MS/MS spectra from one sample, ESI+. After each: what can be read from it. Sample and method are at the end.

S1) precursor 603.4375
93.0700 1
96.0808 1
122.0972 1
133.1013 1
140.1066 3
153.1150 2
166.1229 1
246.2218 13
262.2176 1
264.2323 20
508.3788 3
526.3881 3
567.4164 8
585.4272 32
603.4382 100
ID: Ion formula C35H59N2O6+; adduct and structure open. tR 7.0 min.
Fragment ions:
  m/z 603.4382 C35H59N2O6+ precursor
  m/z 585.4272 C35H57N2O5+ (loss of H2O)
  m/z 567.4164 C35H55N2O4+ (loss of 2 H2O)
  m/z 526.3881 C33H52NO4+ (loss of C2H7NO2)
  m/z 508.3788 C33H50NO3+ (loss of C2H9NO3)
  m/z 264.2323 C17H30NO+
  m/z 246.2218 C17H28N+
  m/z 140.1066 C8H14NO+

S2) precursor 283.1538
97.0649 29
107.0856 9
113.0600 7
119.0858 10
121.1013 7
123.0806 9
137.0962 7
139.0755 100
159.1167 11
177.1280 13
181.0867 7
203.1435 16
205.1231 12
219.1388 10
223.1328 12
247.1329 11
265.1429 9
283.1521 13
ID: C15H23O5+; most likely C15H22O5 as [M+H]+. No structure assigned. tR 6.8 min.
Candidates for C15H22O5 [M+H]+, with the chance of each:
  artemisinin, CC1CCC2C(C)C(=O)OC3OC4(C)CCC1C32OO4 (0.16)
  CC1CCC2CC(=O)OC3(C)OC4(C)CCC1C23OO4 (0.10)
  CC1C(=O)OC2OC3(C)CCC4(OO3)C(C)CCC1C24 (0.06)
  CC(=O)OC1CCC(C)(C)C23C=CC(C)(OO2)OC13C (0.03)
  not listed (0.65)
Fragment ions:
  m/z 283.1521 C15H23O5+ precursor
  m/z 265.1429 C15H21O4+ (loss of H2O)
  m/z 247.1329 C15H19O3+ (loss of 2 H2O)
  m/z 223.1328 C13H19O3+ (loss of C2H4O2)
  m/z 219.1388 C14H19O2+ (loss of CH2O2 + H2O)
  m/z 205.1231 C13H17O2+ (loss of C2H6O3)
  m/z 203.1435 C14H19O+ (loss of CH4O4)
  m/z 181.0867 C10H13O3+
  m/z 177.1280 C12H17O+
  m/z 159.1167 C12H15+
  m/z 139.0755 C8H11O2+
  m/z 137.0962 C9H13O+
  m/z 123.0806 C8H11O+
  m/z 121.1013 C9H13+
  m/z 119.0858 C9H11+
  m/z 113.0600 C6H9O2+
  m/z 107.0856 C8H11+
  m/z 97.0649 C6H9O+

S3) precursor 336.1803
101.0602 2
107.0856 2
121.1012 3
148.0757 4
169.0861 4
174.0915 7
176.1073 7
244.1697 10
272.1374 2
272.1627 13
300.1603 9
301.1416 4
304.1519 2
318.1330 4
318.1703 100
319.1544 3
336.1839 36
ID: C18H26NO5+; most likely C18H25NO5 as [M+H]+. No structure assigned. tR 7.0 min.
Candidates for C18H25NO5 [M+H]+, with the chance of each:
  Senecionine, CC=C1CC(C)C(C)(O)C(=O)OCC2=CCN3CCC(OC1=O)C23 (0.10)
  CC1CC(C2CCC34OC(CCC35CC(C)C(=O)O5)CN24)OC1=O (0.05)
  CC1CC(C2CCC34OC(CCC35CC(=O)C(C)O5)CN24)OC1=O (0.04)
  CC(C=CC=C(C)C(O)C(C)C(O)CC(=O)O)=Cc1coc(C)n1 (0.03)
  not listed (0.78)
Fragment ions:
  m/z 336.1839 C18H26NO5+ precursor
  m/z 318.1703 C18H24NO4+ (loss of H2O)
  m/z 300.1603 C18H22NO3+ (loss of 2 H2O)
  m/z 244.1697 C16H22NO+ (loss of C2H4O4)
  m/z 176.1073 C11H14NO+
  m/z 174.0915 C11H12NO+

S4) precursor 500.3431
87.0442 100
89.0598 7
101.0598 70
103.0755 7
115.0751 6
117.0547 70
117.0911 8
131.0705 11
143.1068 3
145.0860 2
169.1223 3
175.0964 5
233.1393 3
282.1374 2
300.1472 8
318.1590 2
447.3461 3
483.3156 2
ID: Ion formula C23H50NO10+; adduct and structure open. May be an in-source fragment. tR 7.3 min.
Fragment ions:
  m/z 175.0964 C8H15O4+
  m/z 131.0705 C6H11O3+
  m/z 117.0911 C6H13O2+
  m/z 117.0547 C5H9O3+
  m/z 115.0751 C6H11O2+
  m/z 103.0755 C5H11O2+
  m/z 101.0598 C5H9O2+
  m/z 89.0598 C4H9O2+
  m/z 87.0442 C4H7O2+

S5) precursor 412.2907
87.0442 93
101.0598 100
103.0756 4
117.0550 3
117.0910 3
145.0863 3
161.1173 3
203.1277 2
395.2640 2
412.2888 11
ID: Level 4: C19H38O8 | [M+NH4]+. tR 7.2 min.
Fragment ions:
  m/z 412.2888 C19H42NO8+ precursor
  m/z 101.0598 C5H9O2+
  m/z 87.0442 C4H7O2+

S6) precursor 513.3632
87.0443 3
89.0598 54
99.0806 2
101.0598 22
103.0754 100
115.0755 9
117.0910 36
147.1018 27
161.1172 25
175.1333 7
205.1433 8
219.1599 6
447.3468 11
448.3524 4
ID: C25H53O10+; most likely C25H52O10 as [M+H]+. No structure assigned. tR 7.2 min.
Fragment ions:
  m/z 219.1599 C11H23O4+
  m/z 205.1433 C10H21O4+
  m/z 175.1333 C9H19O3+
  m/z 161.1172 C8H17O3+
  m/z 147.1018 C7H15O3+
  m/z 117.0910 C6H13O2+
  m/z 115.0755 C6H11O2+
  m/z 103.0754 C5H11O2+
  m/z 101.0598 C5H9O2+
  m/z 89.0598 C4H9O2+

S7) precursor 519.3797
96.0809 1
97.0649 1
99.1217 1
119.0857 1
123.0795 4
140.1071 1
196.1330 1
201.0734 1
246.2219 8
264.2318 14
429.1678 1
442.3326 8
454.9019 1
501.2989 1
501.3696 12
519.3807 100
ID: Ion formula C30H51N2O5+; adduct and structure open. tR 6.8 min.
Fragment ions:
  m/z 519.3807 C30H51N2O5+ precursor
  m/z 501.3696 C30H49N2O4+ (loss of H2O)
  m/z 442.3326 C28H44NO3+ (loss of C2H7NO2)
  m/z 264.2318 C17H30NO+
  m/z 246.2219 C17H28N+
  m/z 196.1330 C11H18NO2+
  m/z 140.1071 C8H14NO+
  m/z 119.0857 C9H11+
  m/z 97.0649 C6H9O+
  m/z 96.0809 C6H10N+

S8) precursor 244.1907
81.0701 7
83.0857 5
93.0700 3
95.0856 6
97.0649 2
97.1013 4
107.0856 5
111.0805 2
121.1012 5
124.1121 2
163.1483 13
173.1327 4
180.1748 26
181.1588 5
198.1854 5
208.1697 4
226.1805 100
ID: C13H26NO3+; most likely C13H25NO3 as [M+H]+. No structure assigned. Likely class: Fatty Acyls. tR 7.4 min.
Candidates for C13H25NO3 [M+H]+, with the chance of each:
  13-amino-13-oxotridecanoic acid, NC(=O)CCCCCCCCCCCC(=O)O (in silico) (0.21)
  not listed (0.79)
Fragment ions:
  m/z 226.1805 C13H24NO2+ (loss of H2O)
  m/z 208.1697 C13H22NO+ (loss of 2 H2O)
  m/z 198.1854 C12H24NO+ (loss of CH2O2)
  m/z 181.1588 C12H21O+ (loss of CH5NO2)
  m/z 180.1748 C12H22N+ (loss of CH2O2 + H2O)
  m/z 173.1327 C13H17+ (loss of H9NO3)
  m/z 163.1483 C12H19+ (loss of CH7NO3)
  m/z 121.1012 C9H13+
  m/z 107.0856 C8H11+
  m/z 97.1013 C7H13+
  m/z 95.0856 C7H11+
  m/z 83.0857 C6H11+
  m/z 81.0701 C6H9+

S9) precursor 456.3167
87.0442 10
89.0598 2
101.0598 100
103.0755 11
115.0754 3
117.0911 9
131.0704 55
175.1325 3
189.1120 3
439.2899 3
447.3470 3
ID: C21H46NO9+; most likely C21H42O9 as [M+NH4]+. No structure assigned. tR 7.2 min.
Fragment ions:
  m/z 131.0704 C6H11O3+
  m/z 117.0911 C6H13O2+
  m/z 103.0755 C5H11O2+
  m/z 101.0598 C5H9O2+
  m/z 87.0442 C4H7O2+

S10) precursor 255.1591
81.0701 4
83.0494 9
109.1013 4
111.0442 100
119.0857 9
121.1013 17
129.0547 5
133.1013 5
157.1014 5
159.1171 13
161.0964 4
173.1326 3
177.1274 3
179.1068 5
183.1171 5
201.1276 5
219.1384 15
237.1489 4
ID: Ion formula C14H23O4+; adduct and structure open. tR 7.0 min.
Fragment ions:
  m/z 237.1489 C14H21O3+ (loss of H2O)
  m/z 219.1384 C14H19O2+ (loss of 2 H2O)
  m/z 201.1276 C14H17O+ (loss of 3 H2O)
  m/z 183.1171 C14H15+ (loss of H8O4)
  m/z 179.1068 C11H15O2+ (loss of C3H8O2)
  m/z 159.1171 C12H15+ (loss of C2H8O4)
  m/z 157.1014 C12H13+ (loss of C2H10O4)
  m/z 133.1013 C10H13+
  m/z 129.0547 C6H9O3+
  m/z 121.1013 C9H13+
  m/z 119.0857 C9H11+
  m/z 111.0442 C6H7O2+
  m/z 83.0494 C5H7O+

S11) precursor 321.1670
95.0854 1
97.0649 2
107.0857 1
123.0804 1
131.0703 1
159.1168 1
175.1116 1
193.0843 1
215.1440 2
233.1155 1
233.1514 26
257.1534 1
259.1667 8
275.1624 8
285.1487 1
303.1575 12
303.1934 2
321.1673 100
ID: C16H26NaO5+; most likely C16H26O5 as [M+Na]+. No structure assigned. tR 7.2 min.
Candidates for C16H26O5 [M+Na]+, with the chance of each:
  CC1CCC2(C)C(C)C(O)OC3OC4(C)CCC1C32OO4 (0.13)
  CC1CCC2C(C)C(O)OC3OC4(C)CCC1C32COO4 (0.07)
  CC1CCC2C(C)C(O)OC3OC4(C)CCCC1C32OO4 (0.03)
  not listed (0.77)
Fragment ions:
  m/z 321.1673 C16H26NaO5+ precursor
  m/z 303.1575 C16H24NaO4+ (loss of H2O)
  m/z 275.1624 C15H24NaO3+ (loss of CH2O2)
  m/z 259.1667 C15H24NaO2+ (loss of CH2O3)
  m/z 233.1514 C13H22NaO2+ (loss of C3H4O3)
  m/z 215.1440 C15H19O+
  m/z 193.0843 C9H14NaO3+
  m/z 159.1168 C12H15+
  m/z 131.0703 C6H11O3+
  m/z 123.0804 C8H11O+
  m/z 107.0857 C8H11+
  m/z 97.0649 C6H9O+
  m/z 95.0854 C7H11+

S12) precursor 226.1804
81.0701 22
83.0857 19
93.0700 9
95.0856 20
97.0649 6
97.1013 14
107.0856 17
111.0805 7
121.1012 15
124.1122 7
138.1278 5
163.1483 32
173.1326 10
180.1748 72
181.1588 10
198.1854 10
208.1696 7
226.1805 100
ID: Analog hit: Brassylic acid | O=C(O)CCCCCCCCCCCC(=O)O | [M+H-H2O]+ | delta -0.9840 | +HN -O. That gives C13H24NO2+. Probably O replaced by NH (such as acid to amide); the site is not known. The scaffold is a hypothesis. Possibly an in-source product of S8. tR 7.4 min.
Fragment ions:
  m/z 226.1805 C13H24NO2+ precursor
  m/z 208.1696 C13H22NO+ (loss of H2O)
  m/z 181.1588 C12H21O+ (loss of CH3NO)
  m/z 180.1748 C12H22N+ (loss of CH2O2)
  m/z 173.1326 C13H17+ (loss of 2 H2O + NH3)
  m/z 163.1483 C12H19+ (loss of CH5NO2)
  m/z 138.1278 C9H16N+ (loss of C4H8O2)
  m/z 124.1122 C8H14N+
  m/z 121.1012 C9H13+
  m/z 111.0805 C7H11O+
  m/z 107.0856 C8H11+
  m/z 97.1013 C7H13+
  m/z 97.0649 C6H9O+
  m/z 95.0856 C7H11+
  m/z 93.0700 C7H9+
  m/z 83.0857 C6H11+
  m/z 81.0701 C6H9+

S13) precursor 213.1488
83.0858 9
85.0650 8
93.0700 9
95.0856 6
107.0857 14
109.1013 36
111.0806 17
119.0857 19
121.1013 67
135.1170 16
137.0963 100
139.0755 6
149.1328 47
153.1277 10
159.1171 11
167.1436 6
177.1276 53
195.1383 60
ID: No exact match. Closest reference: Loliolide, CC1(C)CC(O)CC2(C)OC(=O)C=C12 ([M+H]+ 197.1172), shifted by +16.0313 (+CH4). Formula C12H20O3, [M+H]+. The scaffold is a hypothesis. tR 6.8 min.
Fragment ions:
  m/z 195.1383 C12H19O2+ (loss of H2O)
  m/z 177.1276 C12H17O+ (loss of 2 H2O)
  m/z 167.1436 C11H19O+ (loss of CH2O2)
  m/z 159.1171 C12H15+ (loss of 3 H2O)
  m/z 153.1277 C10H17O+ (loss of C2H4O2)
  m/z 149.1328 C11H17+ (loss of CH2O2 + H2O)
  m/z 139.0755 C8H11O2+ (loss of C4H10O)
  m/z 137.0963 C9H13O+ (loss of C3H8O2)
  m/z 135.1170 C10H15+ (loss of C2H6O3)
  m/z 121.1013 C9H13+ (loss of C3H8O3)
  m/z 119.0857 C9H11+ (loss of C3H10O3)
  m/z 111.0806 C7H11O+
  m/z 109.1013 C8H13+
  m/z 107.0857 C8H11+
  m/z 95.0856 C7H11+
  m/z 93.0700 C7H9+

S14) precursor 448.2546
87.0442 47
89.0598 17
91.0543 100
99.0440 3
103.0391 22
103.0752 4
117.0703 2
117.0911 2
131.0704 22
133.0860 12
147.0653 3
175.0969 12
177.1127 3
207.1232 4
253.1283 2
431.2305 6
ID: C21H38NO9+; most likely C21H34O9 as [M+NH4]+. No structure assigned. Likely class: Benzene and substituted derivatives. tR 6.8 min.
Candidates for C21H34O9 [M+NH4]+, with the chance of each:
  O=C(O)COCCOCCOCCOCCOCCOCCOCc1ccccc1 (0.29)
  O=C(COCCOCCOCCOCCOCCOCCO)OCc1ccccc1 (in silico) (0.09)
  not listed (0.62)
Fragment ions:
  m/z 175.0969 C8H15O4+
  m/z 133.0860 C6H13O3+
  m/z 131.0704 C6H11O3+
  m/z 103.0752 C5H11O2+
  m/z 103.0391 C4H7O3+
  m/z 91.0543 C7H7+
  m/z 89.0598 C4H9O2+
  m/z 87.0442 C4H7O2+

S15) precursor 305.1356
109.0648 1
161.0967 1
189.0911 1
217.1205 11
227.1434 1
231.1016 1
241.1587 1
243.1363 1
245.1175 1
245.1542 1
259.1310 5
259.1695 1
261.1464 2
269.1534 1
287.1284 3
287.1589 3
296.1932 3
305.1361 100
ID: C15H22NaO5+; most likely C15H22O5 as [M+Na]+. No structure assigned. tR 6.8 min.
Candidates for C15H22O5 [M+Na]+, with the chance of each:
  artemisinin, CC1CCC2C(C)C(=O)OC3OC4(C)CCC1C32OO4 (0.19)
  CC(=O)C1CCC(C)C2CCC3(C)OC(OC=O)C12O3 (0.08)
  CC1CCC2(O)C(C)(O)C(=O)OC23CC(C)(C)C2OC123 (0.04)
  not listed (0.69)
Fragment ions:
  m/z 305.1361 C15H22NaO5+ precursor
  m/z 261.1464 C14H22NaO3+ (loss of CO2)
  m/z 259.1310 C14H20NaO3+ (loss of CH2O2)
  m/z 245.1175 C15H17O3+ (loss of H5NaO2)
  m/z 243.1363 C14H20NaO2+ (loss of CH2O3)
  m/z 231.1016 C14H15O3+ (loss of CH7NaO2)
  m/z 217.1205 C12H18NaO2+ (loss of C3H4O3)
  m/z 189.0911 C12H13O2+
  m/z 161.0967 C11H13O+
  m/z 109.0648 C7H9O+

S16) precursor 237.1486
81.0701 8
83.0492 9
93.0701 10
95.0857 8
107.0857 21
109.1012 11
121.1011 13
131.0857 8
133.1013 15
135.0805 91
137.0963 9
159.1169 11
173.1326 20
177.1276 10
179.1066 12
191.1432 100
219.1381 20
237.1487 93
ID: C14H21O3+; most likely C14H20O3 as [M+H]+. No structure assigned. tR 7.1 min.
Fragment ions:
  m/z 237.1487 C14H21O3+ precursor
  m/z 219.1381 C14H19O2+ (loss of H2O)
  m/z 191.1432 C13H19O+ (loss of CH2O2)
  m/z 179.1066 C11H15O2+ (loss of C3H6O)
  m/z 177.1276 C12H17O+ (loss of C2H4O2)
  m/z 173.1326 C13H17+ (loss of CH2O2 + H2O)
  m/z 159.1169 C12H15+ (loss of C2H6O3)
  m/z 137.0963 C9H13O+
  m/z 135.0805 C9H11O+
  m/z 133.1013 C10H13+
  m/z 131.0857 C10H11+
  m/z 121.1011 C9H13+
  m/z 109.1012 C8H13+
  m/z 107.0857 C8H11+
  m/z 95.0857 C7H11+
  m/z 93.0701 C7H9+
  m/z 83.0492 C5H7O+
  m/z 81.0701 C6H9+

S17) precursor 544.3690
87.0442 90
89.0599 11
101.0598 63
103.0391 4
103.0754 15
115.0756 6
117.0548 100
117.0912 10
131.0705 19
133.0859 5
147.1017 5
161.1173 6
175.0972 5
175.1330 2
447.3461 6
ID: C25H54NO11+; most likely C25H50O11 as [M+NH4]+. No structure assigned. tR 7.3 min.
Candidates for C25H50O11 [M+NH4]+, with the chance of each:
  CCC(C)COCCOCCOCCOCCOCCOCCOCCOCCOCCC(=O)OC (0.16)
  CCCCOCCOCCOCCOCCOCCOCCOCCOCCOCCC(=O)OCC (0.09)
  CCCCCOCCOCCOCCOCCOCCOCCOCCOCCOCCC(=O)OC (0.03)
  not listed (0.72)
Fragment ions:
  m/z 175.0972 C8H15O4+
  m/z 161.1173 C8H17O3+
  m/z 147.1017 C7H15O3+
  m/z 133.0859 C6H13O3+
  m/z 131.0705 C6H11O3+
  m/z 117.0912 C6H13O2+
  m/z 117.0548 C5H9O3+
  m/z 115.0756 C6H11O2+
  m/z 103.0754 C5H11O2+
  m/z 103.0391 C4H7O3+
  m/z 101.0598 C5H9O2+
  m/z 89.0599 C4H9O2+
  m/z 87.0442 C4H7O2+

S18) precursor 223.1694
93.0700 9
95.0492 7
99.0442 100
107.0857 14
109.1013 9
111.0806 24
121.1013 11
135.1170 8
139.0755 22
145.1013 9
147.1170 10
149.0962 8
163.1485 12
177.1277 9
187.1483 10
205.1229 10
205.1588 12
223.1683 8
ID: Ion formula C14H23O2+; adduct and structure open. tR 7.3 min.
Fragment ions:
  m/z 223.1683 C14H23O2+ precursor
  m/z 205.1588 C14H21O+ (loss of H2O)
  m/z 187.1483 C14H19+ (loss of 2 H2O)
  m/z 177.1277 C12H17O+ (loss of C2H6O)
  m/z 163.1485 C12H19+ (loss of C2H4O2)
  m/z 149.0962 C10H13O+ (loss of C4H10O)
  m/z 147.1170 C11H15+ (loss of C3H8O2)
  m/z 145.1013 C11H13+ (loss of C3H10O2)
  m/z 139.0755 C8H11O2+ (loss of C6H12)
  m/z 135.1170 C10H15+ (loss of C4H8O2)
  m/z 121.1013 C9H13+
  m/z 111.0806 C7H11O+
  m/z 109.1013 C8H13+
  m/z 107.0857 C8H11+
  m/z 99.0442 C5H7O2+
  m/z 95.0492 C6H7O+
  m/z 93.0700 C7H9+

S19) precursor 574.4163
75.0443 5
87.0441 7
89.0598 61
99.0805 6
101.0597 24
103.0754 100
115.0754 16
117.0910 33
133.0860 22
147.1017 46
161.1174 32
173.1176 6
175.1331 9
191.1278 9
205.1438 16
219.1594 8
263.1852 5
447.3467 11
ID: C27H60NO11+; most likely C27H56O11 as [M+NH4]+. No structure assigned. Likely class: Organooxygen compounds. tR 7.2 min.
Fragment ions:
  m/z 263.1852 C13H27O5+
  m/z 219.1594 C11H23O4+
  m/z 205.1438 C10H21O4+
  m/z 191.1278 C9H19O4+
  m/z 175.1331 C9H19O3+
  m/z 173.1176 C9H17O3+
  m/z 161.1174 C8H17O3+
  m/z 147.1017 C7H15O3+
  m/z 133.0860 C6H13O3+
  m/z 117.0910 C6H13O2+
  m/z 115.0754 C6H11O2+
  m/z 103.0754 C5H11O2+
  m/z 101.0597 C5H9O2+
  m/z 99.0805 C6H11O+
  m/z 89.0598 C4H9O2+
  m/z 87.0441 C4H7O2+
  m/z 75.0443 C3H7O2+

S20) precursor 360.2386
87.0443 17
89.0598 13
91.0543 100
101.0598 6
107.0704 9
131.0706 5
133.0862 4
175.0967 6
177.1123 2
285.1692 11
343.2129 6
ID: Ion formula C18H34NO6+; adduct and structure open. Likely class: Benzene and substituted derivatives. tR 6.9 min.
Fragment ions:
  m/z 343.2129 C18H31O6+ (loss of NH3)
  m/z 285.1692 C15H25O5+ (loss of C3H9NO)
  m/z 175.0967 C8H15O4+
  m/z 131.0706 C6H11O3+
  m/z 107.0704 C4H11O3+
  m/z 101.0598 C5H9O2+
  m/z 91.0543 C7H7+
  m/z 89.0598 C4H9O2+
  m/z 87.0443 C4H7O2+

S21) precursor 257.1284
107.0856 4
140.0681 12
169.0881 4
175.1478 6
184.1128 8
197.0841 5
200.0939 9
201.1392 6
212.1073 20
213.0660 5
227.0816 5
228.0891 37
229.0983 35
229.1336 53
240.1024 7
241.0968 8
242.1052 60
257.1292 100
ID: Ion formula C15H17N2O2+; adduct and structure open. tR 7.3 min.
Fragment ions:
  m/z 257.1292 C15H17N2O2+ precursor
  m/z 242.1052 C14H14N2O2+•
  m/z 241.0968 C14H13N2O2+ (loss of CH4)
  m/z 240.1024 C15H14NO2+ (loss of NH3)
  m/z 229.1336 C14H17N2O+ (loss of CO)
  m/z 229.0983 C13H13N2O2+ (loss of C2H4)
  m/z 228.0891 C13H12N2O2+•
  m/z 227.0816 C13H11N2O2+ (loss of C2H6)
  m/z 213.0660 C12H9N2O2+ (loss of C3H8)
  m/z 212.1073 C14H14NO+ (loss of CH3NO)
  m/z 201.1392 C13H17N2+ (loss of C2O2)
  m/z 200.0939 C12H12N2O+•
  m/z 184.1128 C13H14N+ (loss of C2H3NO2)
  m/z 107.0856 C8H11+

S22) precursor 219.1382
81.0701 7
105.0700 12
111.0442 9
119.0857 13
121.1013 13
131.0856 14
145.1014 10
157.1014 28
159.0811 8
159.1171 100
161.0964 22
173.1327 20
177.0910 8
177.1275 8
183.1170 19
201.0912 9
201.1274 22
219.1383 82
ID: Ion formula C14H19O2+; adduct and structure open. tR 7.0 min.
Fragment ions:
  m/z 219.1383 C14H19O2+ precursor
  m/z 201.1274 C14H17O+ (loss of H2O)
  m/z 183.1170 C14H15+ (loss of 2 H2O)
  m/z 177.1275 C12H17O+ (loss of C2H2O)
  m/z 177.0910 C11H13O2+ (loss of C3H6)
  m/z 173.1327 C13H17+ (loss of CH2O2)
  m/z 161.0964 C11H13O+ (loss of C3H6O)
  m/z 159.1171 C12H15+ (loss of C2H4O2)
  m/z 159.0811 C11H11O+ (loss of C3H8O)
  m/z 157.1014 C12H13+ (loss of C2H6O2)
  m/z 145.1014 C11H13+ (loss of C3H6O2)
  m/z 131.0856 C10H11+ (loss of C4H8O2)
  m/z 121.1013 C9H13+ (loss of C5H6O2)
  m/z 119.0857 C9H11+
  m/z 111.0442 C6H7O2+
  m/z 105.0700 C8H9+
  m/z 81.0701 C6H9+

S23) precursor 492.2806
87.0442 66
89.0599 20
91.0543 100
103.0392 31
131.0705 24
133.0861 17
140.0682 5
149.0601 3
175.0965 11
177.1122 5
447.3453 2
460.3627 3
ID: C23H42NO10+; most likely C23H38O10 as [M+NH4]+. No structure assigned. Likely class: Benzene and substituted derivatives. tR 7.0 min.
Candidates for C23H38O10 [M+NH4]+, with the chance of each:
  O=C(O)COCCOCCOCCOCCOCCOCCOCCOCc1ccccc1 (0.18)
  O=C(COCCOCCOCCOCCOCCOCCOCCO)OCc1ccccc1 (in silico) (0.15)
  not listed (0.67)
Fragment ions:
  m/z 177.1122 C8H17O4+
  m/z 175.0965 C8H15O4+
  m/z 133.0861 C6H13O3+
  m/z 131.0705 C6H11O3+
  m/z 103.0392 C4H7O3+
  m/z 91.0543 C7H7+
  m/z 89.0599 C4H9O2+
  m/z 87.0442 C4H7O2+

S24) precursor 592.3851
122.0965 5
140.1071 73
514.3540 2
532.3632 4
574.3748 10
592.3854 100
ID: Ion formula C33H54NO8+; adduct and structure open. tR 7.0 min.
Fragment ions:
  m/z 592.3854 C33H54NO8+ precursor
  m/z 574.3748 C33H52NO7+ (loss of H2O)
  m/z 532.3632 C31H50NO6+ (loss of C2H4O2)
  m/z 140.1071 C8H14NO+
  m/z 122.0965 C8H12N+

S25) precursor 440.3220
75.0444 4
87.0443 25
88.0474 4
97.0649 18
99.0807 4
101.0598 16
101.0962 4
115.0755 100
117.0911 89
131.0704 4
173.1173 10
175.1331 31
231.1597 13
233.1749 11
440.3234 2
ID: C21H46NO8+; most likely C21H42O8 as [M+NH4]+. No structure assigned. Likely class: Organooxygen compounds. tR 7.3 min.
Candidates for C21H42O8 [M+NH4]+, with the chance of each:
  CC(O)COC(C)COC(C)COC(C)COC(C)COC(C)COCC1CO1 (in silico) (0.13)
  not listed (0.87)
Fragment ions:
  m/z 440.3234 C21H46NO8+ precursor
  m/z 233.1749 C12H25O4+
  m/z 231.1597 C12H23O4+
  m/z 175.1331 C9H19O3+
  m/z 173.1173 C9H17O3+
  m/z 117.0911 C6H13O2+
  m/z 115.0755 C6H11O2+
  m/z 101.0962 C6H13O+
  m/z 101.0598 C5H9O2+
  m/z 99.0807 C6H11O+
  m/z 97.0649 C6H9O+
  m/z 87.0443 C4H7O2+

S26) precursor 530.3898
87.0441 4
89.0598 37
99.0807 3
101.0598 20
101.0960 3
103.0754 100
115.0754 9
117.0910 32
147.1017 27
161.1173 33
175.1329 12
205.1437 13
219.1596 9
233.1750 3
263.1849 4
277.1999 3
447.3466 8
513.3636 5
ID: C25H56NO10+; most likely C25H52O10 as [M+NH4]+. No structure assigned. Likely class: Organooxygen compounds. tR 7.2 min.
Fragment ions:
  m/z 513.3636 C25H53O10+ (loss of NH3)
  m/z 263.1849 C13H27O5+
  m/z 219.1596 C11H23O4+
  m/z 205.1437 C10H21O4+
  m/z 175.1329 C9H19O3+
  m/z 161.1173 C8H17O3+
  m/z 147.1017 C7H15O3+
  m/z 117.0910 C6H13O2+
  m/z 115.0754 C6H11O2+
  m/z 103.0754 C5H11O2+
  m/z 101.0598 C5H9O2+
  m/z 89.0598 C4H9O2+

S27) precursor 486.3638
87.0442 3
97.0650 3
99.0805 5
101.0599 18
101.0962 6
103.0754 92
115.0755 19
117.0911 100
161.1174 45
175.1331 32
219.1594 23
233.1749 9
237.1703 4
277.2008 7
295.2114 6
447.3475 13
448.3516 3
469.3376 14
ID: C23H52NO9+; most likely C23H48O9 as [M+NH4]+. No structure assigned. tR 7.1 min.
Fragment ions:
  m/z 469.3376 C23H49O9+ (loss of NH3)
  m/z 295.2114 C14H31O6+
  m/z 233.1749 C12H25O4+
  m/z 219.1594 C11H23O4+
  m/z 175.1331 C9H19O3+
  m/z 161.1174 C8H17O3+
  m/z 117.0911 C6H13O2+
  m/z 115.0755 C6H11O2+
  m/z 103.0754 C5H11O2+
  m/z 101.0962 C6H13O+
  m/z 101.0599 C5H9O2+
  m/z 99.0805 C6H11O+

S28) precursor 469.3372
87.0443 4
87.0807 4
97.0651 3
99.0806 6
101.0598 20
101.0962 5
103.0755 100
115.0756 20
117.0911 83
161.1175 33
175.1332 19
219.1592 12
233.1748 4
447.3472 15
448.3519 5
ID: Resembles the [M+H]+ spectrum of PPG (7) (CC(O)COC(C)COC(C)COC(C)COC(C)COC(C)COC(C)CO, m/z 425.3109); the precursor differs by +C2H4O. So [M+H]+ of C23H48O9. The scaffold is a hypothesis. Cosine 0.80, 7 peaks. tR 7.1 min.
Fragment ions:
  m/z 233.1748 C12H25O4+
  m/z 219.1592 C11H23O4+
  m/z 175.1332 C9H19O3+
  m/z 161.1175 C8H17O3+
  m/z 117.0911 C6H13O2+
  m/z 115.0756 C6H11O2+
  m/z 103.0755 C5H11O2+
  m/z 101.0598 C5H9O2+
  m/z 99.0806 C6H11O+

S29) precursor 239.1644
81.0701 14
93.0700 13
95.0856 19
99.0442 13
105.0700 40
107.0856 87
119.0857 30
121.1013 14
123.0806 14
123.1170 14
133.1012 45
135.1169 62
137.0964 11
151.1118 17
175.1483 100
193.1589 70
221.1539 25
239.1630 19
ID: C14H23O3+; most likely C14H22O3 as [M+H]+. No structure assigned. tR 6.9 min.
Fragment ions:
  m/z 239.1630 C14H23O3+ precursor
  m/z 221.1539 C14H21O2+ (loss of H2O)
  m/z 193.1589 C13H21O+ (loss of CH2O2)
  m/z 175.1483 C13H19+ (loss of CH2O2 + H2O)
  m/z 151.1118 C10H15O+ (loss of C4H8O2)
  m/z 137.0964 C9H13O+
  m/z 135.1169 C10H15+
  m/z 133.1012 C10H13+
  m/z 123.1170 C9H15+
  m/z 123.0806 C8H11O+
  m/z 121.1013 C9H13+
  m/z 119.0857 C9H11+
  m/z 107.0856 C8H11+
  m/z 105.0700 C8H9+
  m/z 99.0442 C5H7O2+
  m/z 95.0856 C7H11+
  m/z 93.0700 C7H9+
  m/z 81.0701 C6H9+

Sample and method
Sample origin: Pseudo-nitzschia subpacifica
Instrument: Q-Exactive
Preparation in this study: Solid phase extraction (PPL) of water, eluted with methanol; reverse phase C18 LC-MS, Q Exactive, positive electrospray.
Material: culture dissolved organic matter
Extract: filtered (DOM)
Data set: Pseudonitzschia Metabolomes
MassIVE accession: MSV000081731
